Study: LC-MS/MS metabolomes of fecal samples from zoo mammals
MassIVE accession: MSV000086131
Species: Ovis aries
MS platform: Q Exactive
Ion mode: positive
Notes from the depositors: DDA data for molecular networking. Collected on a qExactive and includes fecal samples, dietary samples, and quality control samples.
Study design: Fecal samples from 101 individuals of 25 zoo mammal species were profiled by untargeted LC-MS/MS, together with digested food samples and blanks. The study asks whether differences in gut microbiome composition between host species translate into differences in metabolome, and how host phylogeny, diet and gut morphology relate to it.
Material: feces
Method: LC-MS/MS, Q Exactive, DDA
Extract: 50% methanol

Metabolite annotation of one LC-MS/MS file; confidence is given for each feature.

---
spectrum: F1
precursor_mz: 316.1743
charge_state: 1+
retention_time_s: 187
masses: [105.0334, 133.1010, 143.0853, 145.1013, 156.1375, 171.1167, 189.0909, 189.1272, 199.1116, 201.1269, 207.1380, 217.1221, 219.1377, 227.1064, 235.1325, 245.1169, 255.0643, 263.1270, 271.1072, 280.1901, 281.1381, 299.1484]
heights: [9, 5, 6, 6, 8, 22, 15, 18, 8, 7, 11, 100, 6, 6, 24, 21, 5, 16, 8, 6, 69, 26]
assignment: ["C7H5O+", "C10H13+", "C11H11+", "C11H13+", "C9H18NO+", "C13H15+", "C12H13O2+", "C13H17O+", "C14H15O+", "C14H17O+", "C13H19O2+", "C14H17O2+ (loss of CH9NO4)", "C14H19O2+ (loss of CH7NO4)", "C15H15O2+ (loss of H11NO4)", "C14H19O3+ (loss of CH7NO3)", "C15H17O3+ (loss of H9NO3)", null, "C15H19O4+ (loss of 2 H2O + NH3)", null, null, "C15H21O5+ (loss of H2O + NH3)", "C15H23O6+ (loss of NH3)"]
Assignment: The ion is C15H26NO6+. Class: Prenol lipids. Confidence 1.00.

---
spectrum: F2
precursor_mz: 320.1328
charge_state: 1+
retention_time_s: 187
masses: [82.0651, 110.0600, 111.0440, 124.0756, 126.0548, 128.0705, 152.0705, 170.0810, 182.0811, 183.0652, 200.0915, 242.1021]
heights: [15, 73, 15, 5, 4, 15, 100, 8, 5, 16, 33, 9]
assignment: ["C5H8N+", "C6H8NO+", "C6H7O2+", "C7H10NO+", "C6H8NO2+", "C6H10NO2+", "C8H10NO2+", "C8H12NO3+", "C9H12NO3+", "C9H11O4+", "C9H14NO4+", "C11H16NO5+ (loss of C2H6O3)"]
Assignment: The ion is C13H22NO8+. Confidence 0.99.

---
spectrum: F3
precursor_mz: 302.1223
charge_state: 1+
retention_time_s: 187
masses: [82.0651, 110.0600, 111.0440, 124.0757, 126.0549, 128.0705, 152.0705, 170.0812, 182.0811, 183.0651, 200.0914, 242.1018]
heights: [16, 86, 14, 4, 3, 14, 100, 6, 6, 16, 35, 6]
assignment: ["C5H8N+", "C6H8NO+", "C6H7O2+", null, null, "C6H10NO2+", "C8H10NO2+", "C8H12NO3+", "C9H12NO3+", "C9H11O4+", "C9H14NO4+", "C11H16NO5+ (loss of C2H4O2)"]
Assignment: The ion is C13H20NO7+. Confidence 0.98.

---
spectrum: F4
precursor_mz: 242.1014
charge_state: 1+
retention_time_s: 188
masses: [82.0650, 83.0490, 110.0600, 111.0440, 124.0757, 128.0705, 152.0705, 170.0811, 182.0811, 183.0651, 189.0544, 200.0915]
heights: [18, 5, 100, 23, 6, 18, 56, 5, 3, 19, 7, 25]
assignment: ["C5H8N+", "C5H7O+", "C6H8NO+", "C6H7O2+", "C7H10NO+", "C6H10NO2+", "C8H10NO2+ (loss of C3H6O3)", "C8H12NO3+ (loss of C3H4O2)", null, "C9H11O4+ (loss of C2H5NO)", "C11H9O3+ (loss of 2 H2O + NH3)", "C9H14NO4+ (loss of C2H2O)"]
Assignment: The ion is C11H16NO5+. Confidence 0.98.

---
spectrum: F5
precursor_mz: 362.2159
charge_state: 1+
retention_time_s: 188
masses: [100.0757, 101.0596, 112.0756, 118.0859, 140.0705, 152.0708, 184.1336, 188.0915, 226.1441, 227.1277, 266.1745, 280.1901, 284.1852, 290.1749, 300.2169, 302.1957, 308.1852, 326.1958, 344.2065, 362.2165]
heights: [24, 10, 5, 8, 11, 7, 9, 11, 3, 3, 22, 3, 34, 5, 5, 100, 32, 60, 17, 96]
assignment: ["C5H10NO+", "C5H9O2+", "C6H10NO+", "C5H12NO2+", "C7H10NO2+", "C8H10NO2+", "C10H18NO2+", "C8H14NO4+", null, null, "C15H24NO3+ (loss of C2H8O4)", null, "C15H26NO4+ (loss of C2H6O3)", "C17H24NO3+ (loss of H8O4)", "C16H30NO4+ (loss of CH2O3)", "C15H28NO5+ (loss of C2H4O2)", "C17H26NO4+ (loss of 3 H2O)", "C17H28NO5+ (loss of 2 H2O)", "C17H30NO6+ (loss of H2O)", "precursor"]
Assignment: Ion C17H32NO7+, likely [M+H]+ of C17H31NO7; structure open. Confidence 0.96.

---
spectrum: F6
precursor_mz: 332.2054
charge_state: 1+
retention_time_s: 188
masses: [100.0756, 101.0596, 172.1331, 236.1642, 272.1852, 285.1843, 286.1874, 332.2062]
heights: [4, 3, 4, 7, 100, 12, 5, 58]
assignment: [null, null, null, "C14H22NO2+ (loss of C2H8O4)", "C14H26NO4+ (loss of C2H4O2)", null, null, "precursor"]
Assignment: Ion C16H30NO6+, likely [M+H]+ of C16H29NO6; structure open. Confidence 0.94.

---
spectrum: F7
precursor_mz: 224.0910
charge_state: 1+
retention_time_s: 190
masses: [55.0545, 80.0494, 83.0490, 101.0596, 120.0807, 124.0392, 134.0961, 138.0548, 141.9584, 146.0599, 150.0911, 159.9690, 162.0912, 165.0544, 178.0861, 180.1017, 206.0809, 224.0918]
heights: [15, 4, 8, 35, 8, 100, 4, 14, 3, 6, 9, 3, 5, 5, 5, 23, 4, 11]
assignment: ["C4H7+", "C5H6N+", "C5H7O+", "C5H9O2+", "C8H10N+", "C6H6NO2+", "C9H12N+ (loss of C2H2O4)", "C7H8NO2+ (loss of C4H6O2)", null, "C9H8NO+ (loss of C2H6O3)", "C9H12NO+ (loss of C2H2O3)", null, "C10H12NO+ (loss of CH2O3)", "C9H9O3+ (loss of C2H5NO)", "C10H12NO2+ (loss of CH2O2)", "C10H14NO2+ (loss of CO2)", null, "precursor"]
Assignment: Ion C11H14NO4+, likely [M]+ of C11H14NO4; structure open. Confidence 0.76.
Ranked candidates for C11H14NO4 [M]+: O=C(O)CCCC[n+]1cccc(C(=O)O)c1 (in silico) 0.15 | other 0.85

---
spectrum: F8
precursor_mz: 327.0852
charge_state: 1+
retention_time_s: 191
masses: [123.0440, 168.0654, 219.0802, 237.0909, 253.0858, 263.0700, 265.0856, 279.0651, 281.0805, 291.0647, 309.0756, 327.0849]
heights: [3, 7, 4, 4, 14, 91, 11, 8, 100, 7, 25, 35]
assignment: [null, null, null, null, "C16H13O3+ (loss of C2H2O3)", "C17H11O3+ (loss of CH2O2 + H2O)", "C17H13O3+ (loss of CH2O3)", "C17H11O4+ (loss of CH4O2)", "C17H13O4+ (loss of CH2O2)", "C18H11O4+ (loss of 2 H2O)", "C18H13O5+ (loss of H2O)", "precursor"]
Assignment: Ion C18H15O6+, likely [M+H]+ of C18H14O6; structure open. Confidence 0.75.

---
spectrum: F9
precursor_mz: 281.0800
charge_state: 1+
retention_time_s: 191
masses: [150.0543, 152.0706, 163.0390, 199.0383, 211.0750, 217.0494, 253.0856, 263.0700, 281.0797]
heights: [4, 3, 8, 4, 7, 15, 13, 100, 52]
assignment: [null, null, "C9H7O3+", "C12H7O3+ (loss of C5H6O)", "C14H11O2+ (loss of C3H2O2)", "C12H9O4+ (loss of C5H4)", "C16H13O3+ (loss of CO)", "C17H11O3+ (loss of H2O)", "precursor"]
Assignment: The ion is C17H13O4+. Confidence 1.00.

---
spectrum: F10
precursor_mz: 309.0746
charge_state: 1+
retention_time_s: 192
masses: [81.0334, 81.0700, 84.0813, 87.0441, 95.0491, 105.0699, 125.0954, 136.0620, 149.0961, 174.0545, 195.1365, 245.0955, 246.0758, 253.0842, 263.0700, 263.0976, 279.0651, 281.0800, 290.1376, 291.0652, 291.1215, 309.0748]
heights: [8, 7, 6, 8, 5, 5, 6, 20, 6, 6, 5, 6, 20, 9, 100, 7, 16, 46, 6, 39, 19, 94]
assignment: ["C5H5O+", null, null, null, "C6H7O+", null, null, null, null, null, null, null, null, null, "C17H11O3+ (loss of CH2O2)", null, "C17H11O4+ (loss of CH2O)", "C17H13O4+ (loss of CO)", null, "C18H11O4+ (loss of H2O)", null, "precursor"]
Assignment: The ion is C18H13O5+. Confidence 1.00.

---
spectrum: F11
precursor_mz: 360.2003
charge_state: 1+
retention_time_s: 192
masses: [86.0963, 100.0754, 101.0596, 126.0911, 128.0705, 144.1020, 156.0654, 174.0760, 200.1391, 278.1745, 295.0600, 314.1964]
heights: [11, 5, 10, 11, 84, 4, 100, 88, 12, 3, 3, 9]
assignment: ["C5H12N+", "C5H10NO+", "C5H9O2+", "C7H12NO+", "C6H10NO2+", "C7H14NO2+", "C7H10NO3+", "C7H12NO4+", null, null, null, "C16H28NO5+ (loss of CH2O2)"]
Assignment: Ion C17H30NO7+, likely [M+H]+ of C17H29NO7; structure open. Class: Carboxylic acids and derivatives. Confidence 0.89.

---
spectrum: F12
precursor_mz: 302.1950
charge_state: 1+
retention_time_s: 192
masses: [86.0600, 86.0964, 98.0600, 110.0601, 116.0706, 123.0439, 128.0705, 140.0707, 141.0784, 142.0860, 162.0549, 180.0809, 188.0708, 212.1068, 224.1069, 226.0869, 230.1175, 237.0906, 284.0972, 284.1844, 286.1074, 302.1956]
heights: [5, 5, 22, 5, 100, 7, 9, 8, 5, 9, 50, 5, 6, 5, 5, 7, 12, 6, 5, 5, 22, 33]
assignment: ["C4H8NO+", "C5H12N+", "C5H8NO+", "C6H8NO+", "C5H10NO2+", "C7H7O2+", "C6H10NO2+", "C7H10NO2+", null, "C7H12NO2+", "C9H8NO2+", null, null, null, null, null, null, null, null, "C15H26NO4+ (loss of H2O)", null, "precursor"]
Assignment: The ion is C15H28NO5+. Confidence 0.99.

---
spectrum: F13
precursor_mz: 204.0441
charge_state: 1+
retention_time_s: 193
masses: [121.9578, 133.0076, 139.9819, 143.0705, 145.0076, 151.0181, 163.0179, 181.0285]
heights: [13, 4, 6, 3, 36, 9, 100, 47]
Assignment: Not annotated.

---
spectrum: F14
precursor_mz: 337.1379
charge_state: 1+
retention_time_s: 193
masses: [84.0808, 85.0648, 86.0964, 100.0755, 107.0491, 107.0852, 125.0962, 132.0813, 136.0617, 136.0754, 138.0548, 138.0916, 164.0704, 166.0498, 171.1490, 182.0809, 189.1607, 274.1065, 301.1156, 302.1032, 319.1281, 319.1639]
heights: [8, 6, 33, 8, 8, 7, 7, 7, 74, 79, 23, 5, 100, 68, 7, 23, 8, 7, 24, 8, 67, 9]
assignment: ["C5H10N+", "C5H9O+", "C5H12N+", "C5H10NO+", "C7H7O+", "C8H11+", "C8H13O+", "C9H10N+", null, "C8H10NO+", "C7H8NO2+", "C8H12NO+", "C9H10NO2+", "C8H8NO3+", null, "C9H12NO3+", null, "C15H16NO4+ (loss of CH5NO2)", null, "C16H16NO5+ (loss of H2O + NH3)", "C16H19N2O5+ (loss of H2O)", null]
Assignment: The ion is C16H21N2O6+. Confidence 0.98.

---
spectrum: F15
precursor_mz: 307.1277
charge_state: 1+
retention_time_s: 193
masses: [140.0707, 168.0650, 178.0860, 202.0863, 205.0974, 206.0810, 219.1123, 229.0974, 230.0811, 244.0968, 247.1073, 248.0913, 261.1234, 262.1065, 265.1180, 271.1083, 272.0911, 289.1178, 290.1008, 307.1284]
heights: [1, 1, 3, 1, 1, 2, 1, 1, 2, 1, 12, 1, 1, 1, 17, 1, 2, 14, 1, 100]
assignment: ["C7H10NO2+", "C8H10NO3+", "C10H12NO2+", "C12H12NO2+", "C11H13N2O2+", "C11H12NO3+", "C12H15N2O2+ (loss of C3H4O3)", null, "C13H12NO3+ (loss of C2H7NO2)", "C14H14NO3+ (loss of CH5NO2)", "C13H15N2O3+ (loss of C2H4O2)", "C13H14NO4+ (loss of C2H5NO)", "C14H17N2O3+ (loss of CH2O2)", "C14H16NO4+ (loss of CH3NO)", "C13H17N2O4+ (loss of C2H2O)", "C15H15N2O3+ (loss of 2 H2O)", "C15H14NO4+ (loss of H2O + NH3)", "C15H17N2O4+ (loss of H2O)", null, "precursor"]
Assignment: Ion C15H19N2O5+, likely [M+H]+ of C15H18N2O5; structure open. Confidence 0.90.

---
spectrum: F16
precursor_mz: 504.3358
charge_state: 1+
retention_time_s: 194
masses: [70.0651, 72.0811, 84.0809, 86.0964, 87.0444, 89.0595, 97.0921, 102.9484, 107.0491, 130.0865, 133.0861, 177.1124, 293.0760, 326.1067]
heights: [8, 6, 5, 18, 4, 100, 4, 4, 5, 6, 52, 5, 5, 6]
assignment: [null, null, null, null, "C4H7O2+", "C4H9O2+", null, null, "C7H7O+", null, "C6H13O3+", "C8H17O4+", null, null]
Assignment: Ion C22H50NO11+, likely [M+NH4]+ of C22H46O11; structure open. Class: Organooxygen compounds. Confidence 0.94.
Ranked candidates for C22H46O11 [M+NH4]+: CC(O)COC(C)COCCOCCOCCOCCOCCOCCOCCOCCO (in silico) 0.08 | COCCOCCOCCOCCOCCOCCOCCOCCOCCOCCOC 0.08 | COCCOCCOCCOCCOCCOCCOCCOCCOCCOCCCO 0.03 | other 0.81

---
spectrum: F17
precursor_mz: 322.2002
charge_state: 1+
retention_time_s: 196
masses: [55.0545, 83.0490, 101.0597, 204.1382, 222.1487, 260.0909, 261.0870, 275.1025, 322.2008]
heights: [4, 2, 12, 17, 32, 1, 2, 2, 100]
assignment: ["C4H7+", "C5H7O+", "C5H9O2+", "C13H18NO+", "C13H20NO2+", null, null, null, "precursor"]
Assignment: The ion is C18H28NO4+. Confidence 1.00.

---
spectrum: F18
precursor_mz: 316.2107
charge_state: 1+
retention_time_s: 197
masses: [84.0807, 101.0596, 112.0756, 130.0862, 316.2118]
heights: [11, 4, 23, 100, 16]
assignment: ["C5H10N+", null, "C6H10NO+", "C6H12NO2+", "precursor"]
Assignment: Ion C16H30NO5+, likely [M+H]+ of C16H29NO5; structure open. Confidence 0.73.

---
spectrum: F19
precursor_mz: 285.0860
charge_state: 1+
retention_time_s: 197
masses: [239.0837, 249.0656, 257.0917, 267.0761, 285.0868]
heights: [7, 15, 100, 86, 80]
assignment: [null, "C15H9N2O2+ (loss of 2 H2O)", "C14H13N2O3+ (loss of CO)", "C15H11N2O3+ (loss of H2O)", "precursor"]
Assignment: The ion is C15H13N2O4+. Confidence 1.00.

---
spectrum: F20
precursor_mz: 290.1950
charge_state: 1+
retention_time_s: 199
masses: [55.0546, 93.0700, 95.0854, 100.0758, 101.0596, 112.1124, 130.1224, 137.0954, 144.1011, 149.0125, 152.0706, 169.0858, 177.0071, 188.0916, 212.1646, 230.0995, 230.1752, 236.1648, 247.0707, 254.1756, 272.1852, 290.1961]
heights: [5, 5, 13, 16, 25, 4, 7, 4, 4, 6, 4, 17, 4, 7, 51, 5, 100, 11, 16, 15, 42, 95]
assignment: ["C4H7+", "C7H9+", "C7H11+", "C5H10NO+", "C5H9O2+", null, "C7H16NO+", null, null, null, "C8H10NO2+", null, null, "C8H14NO4+", "C12H22NO2+ (loss of C2H6O3)", null, "C12H24NO3+ (loss of C2H4O2)", "C14H22NO2+ (loss of 3 H2O)", null, "C14H24NO3+ (loss of 2 H2O)", "C14H26NO4+ (loss of H2O)", "precursor"]
Assignment: Ion C14H28NO5+, likely [M+H]+ of C14H27NO5; structure open. Confidence 0.93.

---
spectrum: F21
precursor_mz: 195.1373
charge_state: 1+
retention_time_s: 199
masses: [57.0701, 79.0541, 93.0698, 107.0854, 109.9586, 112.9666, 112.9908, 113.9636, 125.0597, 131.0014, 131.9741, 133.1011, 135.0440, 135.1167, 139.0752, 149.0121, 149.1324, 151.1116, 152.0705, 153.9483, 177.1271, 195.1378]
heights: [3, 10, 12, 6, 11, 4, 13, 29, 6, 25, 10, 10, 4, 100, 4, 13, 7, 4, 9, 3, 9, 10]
assignment: [null, "C6H7+", "C7H9+", "C8H11+ (loss of C4H8O2)", null, null, null, null, "C7H9O2+ (loss of C5H10)", null, null, "C10H13+ (loss of C2H6O2)", null, "C10H15+ (loss of C2H4O2)", null, null, "C11H17+ (loss of CH2O2)", null, null, null, "C12H17O+ (loss of H2O)", "precursor"]
Assignment: The ion is C12H19O2+. Confidence 1.00.

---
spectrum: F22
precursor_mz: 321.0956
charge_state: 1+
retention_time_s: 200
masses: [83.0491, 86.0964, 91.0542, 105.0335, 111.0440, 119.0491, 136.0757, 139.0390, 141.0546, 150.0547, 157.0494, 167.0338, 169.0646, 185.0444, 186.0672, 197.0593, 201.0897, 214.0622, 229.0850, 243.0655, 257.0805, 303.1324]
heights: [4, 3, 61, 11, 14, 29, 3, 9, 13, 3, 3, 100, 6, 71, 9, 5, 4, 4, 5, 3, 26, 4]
assignment: ["C5H7O+", null, "C7H7+", "C7H5O+", "C6H7O2+", "C8H7O+", null, "C7H7O3+", "C7H9O3+", null, null, "C8H7O4+", "C12H9O+", "C8H9O5+", null, "C13H9O2+", null, null, "C14H13O3+ (loss of C2H4O4)", null, "C15H13O4+ (loss of CH2O2 + H2O)", null]
Assignment: Ion C16H17O7+, likely [M+H]+ of C16H16O7; structure open. Confidence 0.92.

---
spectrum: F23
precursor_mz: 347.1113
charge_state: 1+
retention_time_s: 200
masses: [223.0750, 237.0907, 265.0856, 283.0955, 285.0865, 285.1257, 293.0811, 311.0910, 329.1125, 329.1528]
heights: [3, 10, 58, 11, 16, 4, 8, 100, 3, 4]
assignment: [null, "C16H13O2+", "C17H13O3+ (loss of CH6O4)", "C17H15O4+ (loss of CH2O2 + H2O)", null, null, "C18H13O4+ (loss of 3 H2O)", "C18H15O5+ (loss of 2 H2O)", null, null]
Assignment: Ion C18H19O7+, likely [M+H]+ of C18H18O7; structure open. Confidence 0.92.
Ranked candidates for C18H18O7 [M+H]+: Icacenone, O=C1CC2C(CC3OC(=O)C4C3C23COC4(O)C(O)C3)c2occc21 0.10 | O=C1OCC(C(O)c2ccc(O)c(O)c2)C1Cc1ccc(O)c(O)c1 0.06 | O=C(O)CCCC1=C(CCCC(=O)O)C(=O)c2c(O)cccc2C1=O 0.03 | other 0.81

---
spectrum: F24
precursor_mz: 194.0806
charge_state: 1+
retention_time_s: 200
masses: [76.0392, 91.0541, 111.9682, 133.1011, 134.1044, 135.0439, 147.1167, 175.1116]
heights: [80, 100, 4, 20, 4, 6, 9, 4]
assignment: ["C2H6NO2+", "C7H7+ benzyl/tropylium", null, null, null, "C8H7O2+ (loss of C2H5NO)", null, null]
Assignment: Best structure, with high confidence: Phenylacetylglycine, O=C(O)CNC(=O)Cc1ccccc1 (C10H11NO3, [M+H]+). Class: Carboxylic acids and derivatives. Confidence 0.90.
Ranked candidates for C10H11NO3 [M+H]+: Phenylacetylglycine, O=C(O)CNC(=O)Cc1ccccc1 0.90 | other 0.10

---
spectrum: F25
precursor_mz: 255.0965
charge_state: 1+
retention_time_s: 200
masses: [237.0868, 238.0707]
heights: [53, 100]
assignment: ["C11H13N2O4+ (loss of H2O)", "C11H12NO5+ (loss of NH3)"]
Assignment: The ion is C11H15N2O5+. Confidence 1.00.
